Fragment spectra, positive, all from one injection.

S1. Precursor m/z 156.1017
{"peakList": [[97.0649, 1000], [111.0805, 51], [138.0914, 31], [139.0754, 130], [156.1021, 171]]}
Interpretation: Composition C8H14NO2+; not identified further. RT 6.4 min.
Assigned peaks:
m/z 156.1021 C8H14NO2+ (precursor)
m/z 139.0754 C8H11O2+ loss of NH3
m/z 111.0805 C7H11O+ loss of CH3NO
m/z 97.0649 C6H9O+ loss of C2H5NO

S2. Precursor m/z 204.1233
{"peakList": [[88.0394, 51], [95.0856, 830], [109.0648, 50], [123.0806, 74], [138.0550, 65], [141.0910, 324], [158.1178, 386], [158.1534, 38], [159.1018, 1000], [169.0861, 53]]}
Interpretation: Composition C9H18NO4+; not identified further. RT 6.5 min.
Assigned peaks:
m/z 169.0861 C9H13O3+ loss of H2O + NH3
m/z 159.1018 C8H15O3+ loss of CH3NO
m/z 158.1178 C8H16NO2+ loss of CH2O2
m/z 141.0910 C8H13O2+ loss of CH5NO2
m/z 138.0550 C7H8NO2+ loss of C2H10O2
m/z 123.0806 C8H11O+ loss of CH7NO3
m/z 109.0648 C7H9O+ loss of C2H9NO3
m/z 95.0856 C7H11+
m/z 88.0394 C3H6NO2+

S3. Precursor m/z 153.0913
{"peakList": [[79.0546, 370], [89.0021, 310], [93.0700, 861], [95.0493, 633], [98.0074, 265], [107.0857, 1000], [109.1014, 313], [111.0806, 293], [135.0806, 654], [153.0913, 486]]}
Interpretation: Composition C9H13O2+; not identified further. RT 6.5 min.
Assigned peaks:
m/z 153.0913 C9H13O2+ (precursor)
m/z 135.0806 C9H11O+ loss of H2O
m/z 111.0806 C7H11O+ loss of C2H2O
m/z 109.1014 C8H13+ loss of CO2
m/z 107.0857 C8H11+ loss of CH2O2
m/z 95.0493 C6H7O+ loss of C3H6O
m/z 93.0700 C7H9+ loss of C2H4O2
m/z 79.0546 C6H7+ loss of C3H6O2

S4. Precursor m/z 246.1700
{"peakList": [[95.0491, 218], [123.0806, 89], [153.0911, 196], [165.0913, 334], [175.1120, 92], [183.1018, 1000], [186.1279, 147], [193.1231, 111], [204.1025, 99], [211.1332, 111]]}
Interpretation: Composition C12H24NO4+; not identified further. RT 6.5 min.
Assigned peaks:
m/z 211.1332 C12H19O3+ loss of H2O + NH3
m/z 193.1231 C12H17O2+ loss of 2 H2O + NH3
m/z 183.1018 C10H15O3+ loss of C2H9NO
m/z 175.1120 C12H15O+ loss of H9NO3
m/z 165.0913 C10H13O2+ loss of C2H11NO2
m/z 153.0911 C9H13O2+ loss of C3H11NO2
m/z 123.0806 C8H11O+
m/z 95.0491 C6H7O+

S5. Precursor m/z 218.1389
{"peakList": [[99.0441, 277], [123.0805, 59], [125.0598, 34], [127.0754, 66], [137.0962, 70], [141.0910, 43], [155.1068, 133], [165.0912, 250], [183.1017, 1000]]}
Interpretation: Composition C10H20NO4+; not identified further. RT 6.5 min.
Assigned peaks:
m/z 183.1017 C10H15O3+ loss of H2O + NH3
m/z 165.0912 C10H13O2+ loss of 2 H2O + NH3
m/z 155.1068 C9H15O2+ loss of CH5NO2
m/z 141.0910 C8H13O2+ loss of C2H7NO2
m/z 137.0962 C9H13O+ loss of CH7NO3
m/z 127.0754 C7H11O2+ loss of C3H9NO2
m/z 123.0805 C8H11O+ loss of C2H9NO3
m/z 99.0441 C5H7O2+

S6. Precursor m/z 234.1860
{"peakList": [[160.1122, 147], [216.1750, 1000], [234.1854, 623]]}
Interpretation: Likely formula C15H23NO ([M+H]+, ion C15H24NO+). RT 6.6 min.
Possible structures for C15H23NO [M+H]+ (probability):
0.10 Cananodine, Cc1ccc2c(n1)CC(C(C)(C)O)CCC2C
0.90 not listed
Assigned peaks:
m/z 234.1854 C15H24NO+ (precursor)
m/z 216.1750 C15H22N+ loss of H2O
m/z 160.1122 C11H14N+ loss of C4H10O

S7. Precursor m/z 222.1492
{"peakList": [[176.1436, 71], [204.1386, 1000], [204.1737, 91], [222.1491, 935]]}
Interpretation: Composition C13H20NO2+; not identified further. RT 6.7 min.
Assigned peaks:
m/z 222.1491 C13H20NO2+ (precursor)
m/z 204.1386 C13H18NO+ loss of H2O
m/z 176.1436 C12H18N+ loss of CH2O2

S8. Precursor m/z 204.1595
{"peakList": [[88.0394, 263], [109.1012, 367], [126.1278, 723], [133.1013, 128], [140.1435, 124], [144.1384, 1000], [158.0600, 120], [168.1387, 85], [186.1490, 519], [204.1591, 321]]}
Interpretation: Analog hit: 2-amino-3-hydroxynonanoic acid | CCCCCCC(O)C(N)C(=O)O | [M+H]+ | delta +14.0157 | +CH2. Ion C10H22NO3+, neutral C10H21NO3. The link is tentative. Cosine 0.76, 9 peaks. RT 6.7 min.
Assigned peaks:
m/z 204.1591 C10H22NO3+ (precursor)
m/z 186.1490 C10H20NO2+ loss of H2O
m/z 168.1387 C10H18NO+ loss of 2 H2O
m/z 144.1384 C8H18NO+ loss of C2H4O2
m/z 140.1435 C9H18N+ loss of CH2O2 + H2O
m/z 126.1278 C8H16N+ loss of C2H6O3
m/z 109.1012 C8H13+ loss of C2H9NO3
m/z 88.0394 C3H6NO2+

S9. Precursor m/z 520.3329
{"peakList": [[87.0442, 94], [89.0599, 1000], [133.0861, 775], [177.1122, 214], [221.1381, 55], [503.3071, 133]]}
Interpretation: [M+NH4]+, C22H46O12, OCCOCCOCCOCCOCCOCCOCCOCCOCCOCCOCCO, undecaethylene glycol [level 2]. Compound class: Organic oxygen compounds > Organooxygen compounds. RT 6.7 min.
Assigned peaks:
m/z 503.3071 C22H47O12+ loss of NH3
m/z 221.1381 C10H21O5+ (piece *CCOCCOCCOCCOCCO)
m/z 177.1122 C8H17O4+ (piece *CCOCCOCCOCCO)
m/z 133.0861 C6H13O3+ (piece *CCOCCOCCO)
m/z 89.0599 C4H9O2+ (piece *CCOCCO)
m/z 87.0442 C4H7O2+

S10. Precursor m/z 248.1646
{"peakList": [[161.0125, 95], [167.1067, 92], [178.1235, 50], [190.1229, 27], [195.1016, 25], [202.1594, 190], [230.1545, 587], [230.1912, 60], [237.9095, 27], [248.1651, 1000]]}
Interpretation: Composition C15H22NO2+; not identified further. RT 6.7 min.
Assigned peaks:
m/z 248.1651 C15H22NO2+ (precursor)
m/z 230.1545 C15H20NO+ loss of H2O
m/z 202.1594 C14H20N+ loss of CH2O2
m/z 190.1229 C12H16NO+ loss of C3H6O
m/z 178.1235 C11H16NO+ loss of C4H6O
m/z 167.1067 C10H15O2+ loss of C5H7N

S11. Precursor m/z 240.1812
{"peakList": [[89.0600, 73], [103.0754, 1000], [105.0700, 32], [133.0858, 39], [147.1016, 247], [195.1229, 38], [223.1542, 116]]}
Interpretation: Tetraglyme, COCCOCCOCCOCCOC; C10H22O5, [M+NH4]+. No standard was run. Class: Organooxygen compounds. RT 6.7 min.
Possible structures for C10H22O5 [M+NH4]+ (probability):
0.96 Tetraglyme, COCCOCCOCCOCCOC
0.04 not listed
Assigned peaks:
m/z 223.1542 C10H23O5+ loss of NH3
m/z 147.1016 C7H15O3+ (piece *CCOCCOCCOC)
m/z 103.0754 C5H11O2+ (piece *CCOCCOC)
m/z 89.0600 C4H9O2+ (piece *COCCOC)

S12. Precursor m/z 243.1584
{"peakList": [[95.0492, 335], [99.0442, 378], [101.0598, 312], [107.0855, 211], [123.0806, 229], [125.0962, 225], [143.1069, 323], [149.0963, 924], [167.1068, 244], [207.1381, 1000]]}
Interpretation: Composition C13H23O4+; not identified further. RT 6.8 min.
Assigned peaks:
m/z 207.1381 C13H19O2+ loss of 2 H2O
m/z 167.1068 C10H15O2+ loss of C3H8O2
m/z 149.0963 C10H13O+ loss of C3H10O3
m/z 143.1069 C8H15O2+
m/z 125.0962 C8H13O+
m/z 123.0806 C8H11O+
m/z 107.0855 C8H11+
m/z 101.0598 C5H9O2+
m/z 99.0442 C5H7O2+
m/z 95.0492 C6H7O+

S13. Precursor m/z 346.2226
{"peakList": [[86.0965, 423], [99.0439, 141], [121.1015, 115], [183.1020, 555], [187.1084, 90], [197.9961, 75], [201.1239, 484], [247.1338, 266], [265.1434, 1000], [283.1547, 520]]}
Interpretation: Composition C17H32NO6+; not identified further. RT 6.8 min.
Assigned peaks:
m/z 283.1547 C15H23O5+ loss of C2H9NO
m/z 265.1434 C15H21O4+ loss of C2H11NO2
m/z 247.1338 C15H19O3+ loss of C2H13NO3
m/z 183.1020 C10H15O3+
m/z 121.1015 C9H13+
m/z 99.0439 C5H7O2+

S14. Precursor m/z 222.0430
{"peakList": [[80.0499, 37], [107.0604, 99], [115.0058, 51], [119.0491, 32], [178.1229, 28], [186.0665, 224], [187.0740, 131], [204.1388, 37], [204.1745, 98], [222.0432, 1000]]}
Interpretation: Likely formula C10H8ClN3O ([M+H]+, ion C10H9ClN3O+). RT 6.9 min.
Assigned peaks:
m/z 222.0432 C10H9ClN3O+ (precursor)
m/z 187.0740 C10H9N3O+•
m/z 186.0665 C10H8N3O+ loss of HCl
m/z 119.0491 C8H7O+
m/z 115.0058 C4H4ClN2+
m/z 107.0604 C6H7N2+
m/z 80.0499 C5H6N+

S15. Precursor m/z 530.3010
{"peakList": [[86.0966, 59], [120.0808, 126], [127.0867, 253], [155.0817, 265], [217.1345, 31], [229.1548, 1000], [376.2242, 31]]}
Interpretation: Likely formula C27H39N5O6 ([M+H]+, ion C27H40N5O6+). Class: Polypeptides. RT 7.0 min.
Possible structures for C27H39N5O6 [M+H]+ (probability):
0.49 CCC(C)C(NC(=O)C1CCCN1C(=O)C(Cc1ccccc1)NC(=O)C1CCCN1C(=O)CN)C(=O)O
0.21 CC(C)CC(NC(=O)C1CCCN1C(=O)C(Cc1ccccc1)NC(=O)C1CCCN1C(=O)CN)C(=O)O
0.30 not listed
Assigned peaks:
m/z 229.1548 C11H21N2O3+
m/z 155.0817 C7H11N2O2+
m/z 127.0867 C6H11N2O+
m/z 120.0808 C8H10N+
m/z 86.0966 C5H12N+

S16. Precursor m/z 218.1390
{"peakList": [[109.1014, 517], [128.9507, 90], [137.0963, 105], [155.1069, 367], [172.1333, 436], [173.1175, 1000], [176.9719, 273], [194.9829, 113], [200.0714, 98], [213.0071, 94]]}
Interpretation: Composition C10H20NO4+; not identified further. RT 7.1 min.
Assigned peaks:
m/z 173.1175 C9H17O3+ loss of CH3NO
m/z 172.1333 C9H18NO2+ loss of CH2O2
m/z 155.1069 C9H15O2+ loss of CH5NO2
m/z 137.0963 C9H13O+ loss of CH7NO3
m/z 109.1014 C8H13+

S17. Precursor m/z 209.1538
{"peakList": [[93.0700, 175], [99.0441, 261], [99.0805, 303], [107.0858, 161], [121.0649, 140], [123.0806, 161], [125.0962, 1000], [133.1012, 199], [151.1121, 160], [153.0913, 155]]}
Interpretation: Composition C13H21O2+; not identified further. RT 7.1 min.
Assigned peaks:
m/z 153.0913 C9H13O2+ loss of C4H8
m/z 151.1121 C10H15O+ loss of C3H6O
m/z 133.1012 C10H13+ loss of C3H8O2
m/z 125.0962 C8H13O+ loss of C5H8O
m/z 123.0806 C8H11O+ loss of C5H10O
m/z 121.0649 C8H9O+ loss of C5H12O
m/z 107.0858 C8H11+
m/z 99.0805 C6H11O+
m/z 99.0441 C5H7O2+
m/z 93.0700 C7H9+

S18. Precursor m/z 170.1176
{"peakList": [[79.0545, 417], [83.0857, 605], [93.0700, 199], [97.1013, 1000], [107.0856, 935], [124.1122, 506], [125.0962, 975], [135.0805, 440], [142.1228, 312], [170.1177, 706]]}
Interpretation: Composition C9H16NO2+; not identified further. RT 7.1 min.
Assigned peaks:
m/z 170.1177 C9H16NO2+ (precursor)
m/z 142.1228 C8H16NO+ loss of CO
m/z 135.0805 C9H11O+ loss of H2O + NH3
m/z 125.0962 C8H13O+ loss of CH3NO
m/z 124.1122 C8H14N+ loss of CH2O2
m/z 107.0856 C8H11+ loss of CH5NO2
m/z 97.1013 C7H13+ loss of C2H3NO2
m/z 93.0700 C7H9+ loss of C2H7NO2
m/z 83.0857 C6H11+ loss of C3H5NO2
m/z 79.0545 C6H7+ loss of C3H9NO2

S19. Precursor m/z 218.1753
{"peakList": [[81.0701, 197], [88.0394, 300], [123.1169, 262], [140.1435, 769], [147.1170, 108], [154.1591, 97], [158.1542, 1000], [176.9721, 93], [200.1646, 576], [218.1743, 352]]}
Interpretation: Composition C11H24NO3+; not identified further. RT 7.2 min.
Assigned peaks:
m/z 218.1743 C11H24NO3+ (precursor)
m/z 200.1646 C11H22NO2+ loss of H2O
m/z 158.1542 C9H20NO+ loss of C2H4O2
m/z 154.1591 C10H20N+ loss of CH2O2 + H2O
m/z 147.1170 C11H15+ loss of H9NO3
m/z 140.1435 C9H18N+ loss of C2H6O3
m/z 123.1169 C9H15+ loss of C2H9NO3
m/z 88.0394 C3H6NO2+
m/z 81.0701 C6H9+

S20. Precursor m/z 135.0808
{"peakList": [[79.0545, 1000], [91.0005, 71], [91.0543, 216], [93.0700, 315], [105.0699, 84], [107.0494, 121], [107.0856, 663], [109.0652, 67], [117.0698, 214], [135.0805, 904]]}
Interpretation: Composition C9H11O+; not identified further. Possibly an in-source product of S18. RT 7.2 min.
Assigned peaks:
m/z 135.0805 C9H11O+ (precursor)
m/z 117.0698 C9H9+ loss of H2O
m/z 109.0652 C7H9O+ loss of C2H2
m/z 107.0856 C8H11+ loss of CO
m/z 107.0494 C7H7O+ loss of C2H4
m/z 105.0699 C8H9+ loss of CH2O
m/z 93.0700 C7H9+ loss of C2H2O
m/z 91.0543 C7H7+ loss of C2H4O
m/z 79.0545 C6H7+ loss of C3H4O

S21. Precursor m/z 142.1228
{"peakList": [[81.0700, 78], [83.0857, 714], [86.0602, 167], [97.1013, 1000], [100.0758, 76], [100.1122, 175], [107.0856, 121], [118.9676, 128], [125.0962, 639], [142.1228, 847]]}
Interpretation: Composition C8H16NO+; not identified further. May be an in-source fragment. RT 7.2 min.
Assigned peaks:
m/z 142.1228 C8H16NO+ (precursor)
m/z 125.0962 C8H13O+ loss of NH3
m/z 107.0856 C8H11+ loss of H2O + NH3
m/z 100.1122 C6H14N+ loss of C2H2O
m/z 100.0758 C5H10NO+ loss of C3H6
m/z 97.1013 C7H13+ loss of CH3NO
m/z 86.0602 C4H8NO+ loss of C4H8
m/z 83.0857 C6H11+ loss of C2H5NO
m/z 81.0700 C6H9+ loss of C2H7NO

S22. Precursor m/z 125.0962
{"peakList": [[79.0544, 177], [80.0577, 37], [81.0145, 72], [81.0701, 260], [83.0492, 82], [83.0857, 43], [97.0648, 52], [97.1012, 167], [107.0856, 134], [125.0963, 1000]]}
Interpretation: Composition C8H13O+; not identified further. May be an in-source fragment. RT 7.2 min.
Assigned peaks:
m/z 125.0963 C8H13O+ (precursor)
m/z 107.0856 C8H11+ loss of H2O
m/z 97.1012 C7H13+ loss of CO
m/z 97.0648 C6H9O+ loss of C2H4
m/z 83.0857 C6H11+ loss of C2H2O
m/z 83.0492 C5H7O+ loss of C3H6
m/z 81.0701 C6H9+ loss of C2H4O
m/z 79.0544 C6H7+ loss of C2H6O

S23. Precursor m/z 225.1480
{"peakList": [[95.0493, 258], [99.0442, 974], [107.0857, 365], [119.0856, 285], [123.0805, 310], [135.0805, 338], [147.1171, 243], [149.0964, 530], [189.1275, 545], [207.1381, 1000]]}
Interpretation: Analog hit: 7-methylidene-10-oxo-4-propan-2-ylundec-5-enoic acid | C=C(C=CC(CCC(=O)O)C(C)C)CCC(C)=O | [M+H]+ | delta -28.0313 | -C2H4. That gives C13H20O3 ([M+H]+). The formula is firmer than the structure. RT 7.2 min.
Assigned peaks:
m/z 207.1381 C13H19O2+ loss of H2O
m/z 189.1275 C13H17O+ loss of 2 H2O
m/z 149.0964 C10H13O+ loss of C3H8O2
m/z 147.1171 C11H15+ loss of C2H6O3
m/z 123.0805 C8H11O+
m/z 119.0856 C9H11+
m/z 107.0857 C8H11+
m/z 99.0442 C5H7O2+
m/z 95.0493 C6H7O+

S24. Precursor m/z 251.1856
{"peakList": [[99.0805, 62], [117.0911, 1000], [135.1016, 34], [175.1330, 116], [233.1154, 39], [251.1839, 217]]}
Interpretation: Composition C12H27O5+; not identified further. Class: Organooxygen compounds. RT 7.3 min.
Assigned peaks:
m/z 251.1839 C12H27O5+ (precursor)
m/z 175.1330 C9H19O3+ loss of C3H8O2
m/z 117.0911 C6H13O2+
m/z 99.0805 C6H11O+

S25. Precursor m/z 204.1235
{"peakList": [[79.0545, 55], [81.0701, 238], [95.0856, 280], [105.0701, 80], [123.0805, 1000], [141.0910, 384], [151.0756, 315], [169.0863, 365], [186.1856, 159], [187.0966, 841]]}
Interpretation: Composition C9H18NO4+; not identified further. RT 7.3 min.
Assigned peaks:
m/z 187.0966 C9H15O4+ loss of NH3
m/z 169.0863 C9H13O3+ loss of H2O + NH3
m/z 151.0756 C9H11O2+ loss of 2 H2O + NH3
m/z 141.0910 C8H13O2+ loss of CH5NO2
m/z 123.0805 C8H11O+ loss of CH7NO3
m/z 105.0701 C8H9+ loss of CH9NO4
m/z 95.0856 C7H11+
m/z 81.0701 C6H9+
m/z 79.0545 C6H7+

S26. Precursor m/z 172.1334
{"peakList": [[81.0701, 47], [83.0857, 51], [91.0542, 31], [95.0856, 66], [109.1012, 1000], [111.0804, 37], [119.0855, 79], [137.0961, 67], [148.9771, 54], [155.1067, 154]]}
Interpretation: Composition C9H18NO2+; not identified further. RT 7.3 min.
Assigned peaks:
m/z 155.1067 C9H15O2+ loss of NH3
m/z 137.0961 C9H13O+ loss of H2O + NH3
m/z 119.0855 C9H11+ loss of 2 H2O + NH3
m/z 109.1012 C8H13+ loss of CH5NO2
m/z 95.0856 C7H11+ loss of C2H7NO2
m/z 83.0857 C6H11+ loss of C3H7NO2
m/z 81.0701 C6H9+ loss of C3H9NO2

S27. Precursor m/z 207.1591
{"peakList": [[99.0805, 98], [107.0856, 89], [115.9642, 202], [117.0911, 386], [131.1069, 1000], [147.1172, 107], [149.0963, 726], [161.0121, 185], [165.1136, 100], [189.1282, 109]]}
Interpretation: Likely formula C10H22O4 ([M+H]+, ion C10H23O4+). Class: Organooxygen compounds. RT 7.3 min.
Assigned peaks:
m/z 131.1069 C7H15O2+ loss of C3H8O2
m/z 117.0911 C6H13O2+ loss of C4H10O2
m/z 107.0856 C8H11+
m/z 99.0805 C6H11O+

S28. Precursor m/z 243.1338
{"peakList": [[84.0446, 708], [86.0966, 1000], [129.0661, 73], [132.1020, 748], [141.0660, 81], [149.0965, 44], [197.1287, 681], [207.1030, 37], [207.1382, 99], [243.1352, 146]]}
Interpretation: Likely formula C11H18N2O4 ([M+H]+, ion C11H19N2O4+). Class: Carboxylic acids and derivatives. RT 7.3 min.
Possible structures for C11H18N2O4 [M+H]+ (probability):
0.13 Pyroglutamylleucine, CC(C)CC(NC(=O)C1CCC(=O)N1)C(=O)O
0.03 CC(C)CC1NC(=O)C(CCC(=O)O)NC1=O
0.84 not listed
Assigned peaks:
m/z 243.1352 C11H19N2O4+ (precursor)
m/z 197.1287 C10H17N2O2+ loss of CH2O2
m/z 149.0965 C10H13O+ loss of CH6N2O3
m/z 141.0660 C6H9N2O2+
m/z 132.1020 C6H14NO2+
m/z 129.0661 C5H9N2O2+
m/z 86.0966 C5H12N+
m/z 84.0446 C4H6NO+

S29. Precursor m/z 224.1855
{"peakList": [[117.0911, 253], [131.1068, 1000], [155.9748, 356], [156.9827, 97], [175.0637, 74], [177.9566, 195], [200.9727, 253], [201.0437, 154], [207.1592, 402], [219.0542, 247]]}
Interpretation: Likely formula C10H22O4 ([M+NH4]+, ion C10H26NO4+). Class: Organooxygen compounds. RT 7.3 min.
Assigned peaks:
m/z 207.1592 C10H23O4+ loss of NH3
m/z 131.1068 C7H15O2+ loss of C3H11NO2
m/z 117.0911 C6H13O2+

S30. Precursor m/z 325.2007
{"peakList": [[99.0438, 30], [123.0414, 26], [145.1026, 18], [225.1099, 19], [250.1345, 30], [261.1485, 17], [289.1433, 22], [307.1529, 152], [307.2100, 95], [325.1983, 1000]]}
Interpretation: Not annotated. RT 7.3 min.
